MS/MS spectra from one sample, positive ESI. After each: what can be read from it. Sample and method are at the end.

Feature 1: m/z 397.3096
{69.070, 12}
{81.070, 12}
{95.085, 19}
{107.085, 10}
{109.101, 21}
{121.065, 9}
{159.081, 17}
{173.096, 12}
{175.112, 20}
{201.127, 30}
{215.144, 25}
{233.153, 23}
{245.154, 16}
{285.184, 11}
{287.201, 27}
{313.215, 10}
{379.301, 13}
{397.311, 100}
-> The ion is C27H41O2+. RT 5.8 min.
Fragment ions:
- 69.070 C5H9+
- 81.070 C6H9+
- 95.085 C7H11+
- 107.085 C8H11+
- 109.101 C8H13+
- 121.065 C8H9O+
- 159.081 C11H11O+
- 173.096 C12H13O+
- 175.112 C12H15O+
- 201.127 C14H17O+
- 215.144 C15H19O+
- 233.153 C15H21O2+
- 245.154 C16H21O2+
- 285.184 C19H25O2+
- 287.201 C19H27O2+
- 313.215 C21H29O2+
- 379.301 C27H39O+
- 397.311 C27H41O2+ precursor

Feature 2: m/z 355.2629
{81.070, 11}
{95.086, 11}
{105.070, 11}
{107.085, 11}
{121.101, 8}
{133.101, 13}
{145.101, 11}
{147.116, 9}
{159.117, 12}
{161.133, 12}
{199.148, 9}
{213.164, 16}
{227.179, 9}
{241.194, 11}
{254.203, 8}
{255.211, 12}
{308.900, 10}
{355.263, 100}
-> The ion is C24H35O2+. RT 6.2 min.
Fragment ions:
- 81.070 C6H9+
- 95.086 C7H11+
- 105.070 C8H9+
- 107.085 C8H11+
- 121.101 C9H13+
- 133.101 C10H13+
- 145.101 C11H13+
- 147.116 C11H15+
- 159.117 C12H15+
- 161.133 C12H17+
- 199.148 C15H19+
- 213.164 C16H21+
- 227.179 C17H23+
- 254.203 C19H26+•
- 255.211 C19H27+
- 355.263 C24H35O2+ precursor

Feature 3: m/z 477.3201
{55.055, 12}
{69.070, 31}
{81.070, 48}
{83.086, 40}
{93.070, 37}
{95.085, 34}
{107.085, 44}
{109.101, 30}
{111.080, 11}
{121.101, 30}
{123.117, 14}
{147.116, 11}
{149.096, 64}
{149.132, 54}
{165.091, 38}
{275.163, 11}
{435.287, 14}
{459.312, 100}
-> Best ion formula, uncertain: C28H45O6+. RT 6.3 min.
Fragment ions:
- 55.055 C4H7+
- 69.070 C5H9+
- 81.070 C6H9+
- 83.086 C6H11+
- 93.070 C7H9+
- 95.085 C7H11+
- 107.085 C8H11+
- 109.101 C8H13+
- 111.080 C7H11O+
- 121.101 C9H13+
- 123.117 C9H15+
- 147.116 C11H15+
- 149.096 C10H13O+
- 149.132 C11H17+
- 165.091 C10H13O2+
- 275.163 C17H23O3+
- 459.312 C28H43O5+

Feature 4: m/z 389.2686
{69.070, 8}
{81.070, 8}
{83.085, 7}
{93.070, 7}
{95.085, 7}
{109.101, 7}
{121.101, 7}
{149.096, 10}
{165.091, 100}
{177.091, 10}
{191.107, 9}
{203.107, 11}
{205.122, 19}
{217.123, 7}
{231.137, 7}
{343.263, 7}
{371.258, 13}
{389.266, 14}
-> The ion is C24H37O4+. RT 6.3 min.
Fragment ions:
- 69.070 C5H9+
- 81.070 C6H9+
- 83.085 C6H11+
- 93.070 C7H9+
- 95.085 C7H11+
- 109.101 C8H13+
- 121.101 C9H13+
- 149.096 C10H13O+
- 165.091 C10H13O2+
- 177.091 C11H13O2+
- 191.107 C12H15O2+
- 203.107 C13H15O2+
- 205.122 C13H17O2+
- 217.123 C14H17O2+
- 231.137 C15H19O2+
- 343.263 C23H35O2+
- 371.258 C24H35O3+
- 389.266 C24H37O4+ precursor

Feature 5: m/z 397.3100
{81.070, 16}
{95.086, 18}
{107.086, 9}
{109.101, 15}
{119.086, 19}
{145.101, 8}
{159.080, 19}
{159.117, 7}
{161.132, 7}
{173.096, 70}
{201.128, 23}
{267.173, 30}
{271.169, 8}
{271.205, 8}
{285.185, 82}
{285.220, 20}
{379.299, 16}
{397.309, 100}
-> The ion is C27H41O2+. Likely class: Steroids and steroid derivatives. RT 6.5 min.
Fragment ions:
- 81.070 C6H9+
- 95.086 C7H11+
- 107.086 C8H11+
- 109.101 C8H13+
- 119.086 C9H11+
- 145.101 C11H13+
- 159.080 C11H11O+
- 159.117 C12H15+
- 161.132 C12H17+
- 173.096 C12H13O+
- 201.128 C14H17O+
- 267.173 C19H23O+
- 271.169 C18H23O2+
- 271.205 C19H27O+
- 285.185 C19H25O2+
- 285.220 C20H29O+
- 379.299 C27H39O+
- 397.309 C27H41O2+ precursor

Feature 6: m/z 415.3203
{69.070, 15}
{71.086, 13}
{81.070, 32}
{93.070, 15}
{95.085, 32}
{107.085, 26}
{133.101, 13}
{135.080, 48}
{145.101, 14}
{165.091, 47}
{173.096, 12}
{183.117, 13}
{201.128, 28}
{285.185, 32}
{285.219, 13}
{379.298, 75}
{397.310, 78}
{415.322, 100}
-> The ion is C27H43O3+. RT 6.6 min.
Fragment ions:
- 69.070 C5H9+
- 71.086 C5H11+
- 81.070 C6H9+
- 93.070 C7H9+
- 95.085 C7H11+
- 107.085 C8H11+
- 133.101 C10H13+
- 135.080 C9H11O+
- 145.101 C11H13+
- 165.091 C10H13O2+
- 173.096 C12H13O+
- 183.117 C14H15+
- 201.128 C14H17O+
- 285.185 C19H25O2+
- 379.298 C27H39O+
- 397.310 C27H41O2+
- 415.322 C27H43O3+ precursor

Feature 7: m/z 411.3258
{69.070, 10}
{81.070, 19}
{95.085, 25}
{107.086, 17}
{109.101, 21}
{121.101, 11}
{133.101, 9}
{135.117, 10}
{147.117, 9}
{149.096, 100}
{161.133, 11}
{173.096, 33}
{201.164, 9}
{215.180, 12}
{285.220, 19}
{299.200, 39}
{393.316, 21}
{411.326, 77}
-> The ion is C28H43O2+. RT 6.7 min.
Fragment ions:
- 69.070 C5H9+
- 81.070 C6H9+
- 95.085 C7H11+
- 107.086 C8H11+
- 109.101 C8H13+
- 121.101 C9H13+
- 133.101 C10H13+
- 135.117 C10H15+
- 147.117 C11H15+
- 149.096 C10H13O+
- 161.133 C12H17+
- 173.096 C12H13O+
- 201.164 C15H21+
- 215.180 C16H23+
- 285.220 C20H29O+
- 299.200 C20H27O2+
- 393.316 C28H41O+
- 411.326 C28H43O2+ precursor

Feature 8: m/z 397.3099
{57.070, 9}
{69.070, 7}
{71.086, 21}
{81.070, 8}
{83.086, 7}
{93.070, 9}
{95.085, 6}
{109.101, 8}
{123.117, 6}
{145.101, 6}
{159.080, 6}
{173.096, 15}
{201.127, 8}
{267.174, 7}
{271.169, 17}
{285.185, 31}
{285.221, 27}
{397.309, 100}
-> The ion is C27H41O2+. RT 7.0 min.
Fragment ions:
- 57.070 C4H9+
- 69.070 C5H9+
- 71.086 C5H11+
- 81.070 C6H9+
- 83.086 C6H11+
- 93.070 C7H9+
- 95.085 C7H11+
- 109.101 C8H13+
- 123.117 C9H15+
- 145.101 C11H13+
- 159.080 C11H11O+
- 173.096 C12H13O+
- 201.127 C14H17O+
- 267.174 C19H23O+
- 271.169 C18H23O2+
- 285.185 C19H25O2+
- 285.221 C20H29O+
- 397.309 C27H41O2+ precursor

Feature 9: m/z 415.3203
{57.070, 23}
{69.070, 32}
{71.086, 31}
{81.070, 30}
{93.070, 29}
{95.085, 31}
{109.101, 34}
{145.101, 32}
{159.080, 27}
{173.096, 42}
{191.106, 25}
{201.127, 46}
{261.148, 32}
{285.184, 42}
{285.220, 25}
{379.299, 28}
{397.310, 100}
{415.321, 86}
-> The ion is C27H43O3+. RT 7.1 min.
Fragment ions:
- 57.070 C4H9+
- 69.070 C5H9+
- 71.086 C5H11+
- 81.070 C6H9+
- 93.070 C7H9+
- 95.085 C7H11+
- 109.101 C8H13+
- 145.101 C11H13+
- 159.080 C11H11O+
- 173.096 C12H13O+
- 191.106 C12H15O2+
- 201.127 C14H17O+
- 261.148 C16H21O3+
- 285.184 C19H25O2+
- 285.220 C20H29O+
- 379.299 C27H39O+
- 397.310 C27H41O2+
- 415.321 C27H43O3+ precursor

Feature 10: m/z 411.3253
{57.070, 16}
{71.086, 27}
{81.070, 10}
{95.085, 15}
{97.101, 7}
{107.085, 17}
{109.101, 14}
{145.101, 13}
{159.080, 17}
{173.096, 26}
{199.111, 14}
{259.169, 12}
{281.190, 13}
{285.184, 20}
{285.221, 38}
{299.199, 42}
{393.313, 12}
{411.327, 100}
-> The ion is C28H43O2+. RT 7.3 min.
Fragment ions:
- 57.070 C4H9+
- 71.086 C5H11+
- 81.070 C6H9+
- 95.085 C7H11+
- 97.101 C7H13+
- 107.085 C8H11+
- 109.101 C8H13+
- 145.101 C11H13+
- 159.080 C11H11O+
- 173.096 C12H13O+
- 199.111 C14H15O+
- 259.169 C17H23O2+
- 281.190 C20H25O+
- 285.184 C19H25O2+
- 285.221 C20H29O+
- 299.199 C20H27O2+
- 393.313 C28H41O+
- 411.327 C28H43O2+ precursor

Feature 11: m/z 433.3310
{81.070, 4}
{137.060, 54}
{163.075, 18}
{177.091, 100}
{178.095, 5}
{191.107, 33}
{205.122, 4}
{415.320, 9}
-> The ion is C27H45O4+. RT 7.8 min.
Fragment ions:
- 81.070 C6H9+
- 137.060 C8H9O2+
- 163.075 C10H11O2+
- 177.091 C11H13O2+
- 191.107 C12H15O2+
- 415.320 C27H43O3+

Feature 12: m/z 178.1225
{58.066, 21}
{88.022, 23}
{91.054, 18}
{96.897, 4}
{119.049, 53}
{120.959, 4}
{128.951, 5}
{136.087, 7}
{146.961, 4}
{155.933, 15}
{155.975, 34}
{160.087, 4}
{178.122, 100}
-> The ion is C11H16NO+. RT 7.9 min.
Chance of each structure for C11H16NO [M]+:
- 0.23 trimethyl(phenacyl)azanium, C[N+](C)(C)CC(=O)c1ccccc1
- 0.18 (3-formylphenyl)methyl-trimethylazanium, C[N+](C)(C)Cc1cccc(C=O)c1
- 0.17 (2-formylphenyl)methyl-trimethylazanium, C[N+](C)(C)Cc1ccccc1C=O
- 0.04 (4-formylphenyl)methyl-trimethylazanium, C[N+](C)(C)Cc1ccc(C=O)cc1
- 0.38 not listed
Fragment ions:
- 58.066 C3H8N+
- 91.054 C7H7+
- 119.049 C8H7O+
- 178.122 C11H16NO+ precursor

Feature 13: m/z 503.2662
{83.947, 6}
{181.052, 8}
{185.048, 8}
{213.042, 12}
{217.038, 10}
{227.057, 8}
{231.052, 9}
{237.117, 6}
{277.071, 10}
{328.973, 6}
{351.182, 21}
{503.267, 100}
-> Unknown. RT 8.1 min.

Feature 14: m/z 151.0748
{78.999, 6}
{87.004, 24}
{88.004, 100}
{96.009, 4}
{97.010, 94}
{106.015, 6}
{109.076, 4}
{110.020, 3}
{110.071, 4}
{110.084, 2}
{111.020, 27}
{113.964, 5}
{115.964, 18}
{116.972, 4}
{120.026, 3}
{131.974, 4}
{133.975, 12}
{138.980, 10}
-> No annotation. RT 8.1 min.

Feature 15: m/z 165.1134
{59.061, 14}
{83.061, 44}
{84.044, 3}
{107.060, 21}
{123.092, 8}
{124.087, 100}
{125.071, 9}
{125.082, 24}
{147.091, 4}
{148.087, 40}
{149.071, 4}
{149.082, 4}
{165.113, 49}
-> The ion is C8H13N4+. RT 9.2 min.
Fragment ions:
- 59.061 C2H7N2+
- 83.061 C4H7N2+
- 107.060 C6H7N2+
- 123.092 C7H11N2+
- 124.087 C6H10N3+
- 125.082 C5H9N4+
- 148.087 C8H10N3+
- 165.113 C8H13N4+ precursor

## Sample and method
Organism or sample type: Rattus norvegicus
Mass spectrometer: maXis
Study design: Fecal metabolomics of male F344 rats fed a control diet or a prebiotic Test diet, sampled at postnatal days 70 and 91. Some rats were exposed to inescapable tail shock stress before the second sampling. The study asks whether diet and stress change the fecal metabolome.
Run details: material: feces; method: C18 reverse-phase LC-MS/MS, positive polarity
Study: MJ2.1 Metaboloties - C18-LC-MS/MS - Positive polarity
